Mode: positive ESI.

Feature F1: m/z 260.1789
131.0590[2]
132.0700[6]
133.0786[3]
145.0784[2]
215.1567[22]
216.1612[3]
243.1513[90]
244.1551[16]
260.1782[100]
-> Ion C15H22N3O+, likely [M+H]+ of C15H21N3O; structure open. Eluted at 2.6 min.
Peaks: 243.1513 = C15H19N2O+; 260.1782 = C15H22N3O+ (precursor)
Ranked candidates for C15H21N3O [M+H]+: NC(=O)CCCCCCCc1nc2ccccc2[nH]1 (in silico) 0.18; something else 0.82

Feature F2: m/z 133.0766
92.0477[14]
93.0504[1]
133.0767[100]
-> The ion is C8H9N2+. Eluted at 0.8 min.
Peaks: 92.0477 = C6H6N+; 133.0767 = C8H9N2+ (precursor)
